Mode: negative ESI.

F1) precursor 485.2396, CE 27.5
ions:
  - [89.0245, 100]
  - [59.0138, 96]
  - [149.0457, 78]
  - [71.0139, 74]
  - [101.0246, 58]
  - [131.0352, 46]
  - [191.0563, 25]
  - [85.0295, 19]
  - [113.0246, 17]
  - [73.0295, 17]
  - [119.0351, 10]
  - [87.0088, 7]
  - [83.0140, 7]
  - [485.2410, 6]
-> The ion is C24H37O10-.

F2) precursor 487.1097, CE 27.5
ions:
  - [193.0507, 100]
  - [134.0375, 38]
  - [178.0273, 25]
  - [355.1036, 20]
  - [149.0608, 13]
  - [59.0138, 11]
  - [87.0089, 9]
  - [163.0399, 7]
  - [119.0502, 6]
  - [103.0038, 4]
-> Peaks explained: 355.1036 C16H19O9-, 193.0507 C10H9O4-, 149.0608 C9H9O2-. C20H23O14-; most likely C20H24O14 as [M-H]-. No structure assigned.

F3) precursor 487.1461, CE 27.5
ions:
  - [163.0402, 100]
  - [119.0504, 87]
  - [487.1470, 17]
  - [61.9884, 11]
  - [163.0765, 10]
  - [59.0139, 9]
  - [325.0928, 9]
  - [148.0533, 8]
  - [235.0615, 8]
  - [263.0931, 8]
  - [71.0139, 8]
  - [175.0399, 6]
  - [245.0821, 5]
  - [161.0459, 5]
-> Fragments: 325.0928 C15H17O8-, 235.0615 C12H11O5-, 163.0765 C10H11O2-, 163.0402 C9H7O3-, 119.0504 C8H7O-, 59.0139 C2H3O2-. The ion is C21H27O13-.

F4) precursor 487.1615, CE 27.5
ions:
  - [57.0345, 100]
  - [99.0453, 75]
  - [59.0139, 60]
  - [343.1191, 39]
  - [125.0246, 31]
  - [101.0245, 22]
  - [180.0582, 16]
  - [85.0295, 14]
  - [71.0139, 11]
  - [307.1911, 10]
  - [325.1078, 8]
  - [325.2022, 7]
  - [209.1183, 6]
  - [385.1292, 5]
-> Main product ions: 99.0453 C5H7O2-, 57.0345 C3H5O-. C25H27O10-; most likely C25H28O10 as [M-H]-. No structure assigned.

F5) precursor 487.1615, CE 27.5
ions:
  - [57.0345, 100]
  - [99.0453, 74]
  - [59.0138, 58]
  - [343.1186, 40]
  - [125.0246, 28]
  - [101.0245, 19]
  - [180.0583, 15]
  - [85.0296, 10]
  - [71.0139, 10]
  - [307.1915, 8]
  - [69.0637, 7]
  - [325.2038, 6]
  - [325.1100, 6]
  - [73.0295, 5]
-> Fragments: 99.0453 C5H7O2-, 59.0138 C2H3O2-, 57.0345 C3H5O-. C25H27O10-; most likely C25H28O10 as [M-H]-. No structure assigned.

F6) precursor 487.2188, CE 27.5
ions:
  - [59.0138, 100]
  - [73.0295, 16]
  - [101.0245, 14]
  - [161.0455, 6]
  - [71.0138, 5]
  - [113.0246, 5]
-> Main product ions: 73.0295 C3H5O2-, 59.0138 C2H3O2-. Ion formula probably C23H35O11-.

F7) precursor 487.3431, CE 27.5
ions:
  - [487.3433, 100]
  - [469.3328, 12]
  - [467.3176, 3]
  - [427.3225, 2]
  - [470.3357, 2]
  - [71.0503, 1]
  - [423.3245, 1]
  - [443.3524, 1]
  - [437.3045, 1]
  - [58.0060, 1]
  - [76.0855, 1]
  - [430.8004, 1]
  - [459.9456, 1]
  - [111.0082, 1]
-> Fragments: 469.3328 C30H45O4-, 443.3524 C29H47O3-, 427.3225 C28H43O3-, 71.0503 C4H7O-. The ion is C30H47O5-. Likely class: Prenol lipids.

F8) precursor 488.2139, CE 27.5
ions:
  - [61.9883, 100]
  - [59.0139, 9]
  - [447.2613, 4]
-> Level 4: C22H34NO11-.

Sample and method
Source given for the study: Aconitum carmichaelii
Instrument: Q Exactive
Project: Reference metabolome of Aconitum carmichaelii, several tissues, redundant spectra removed
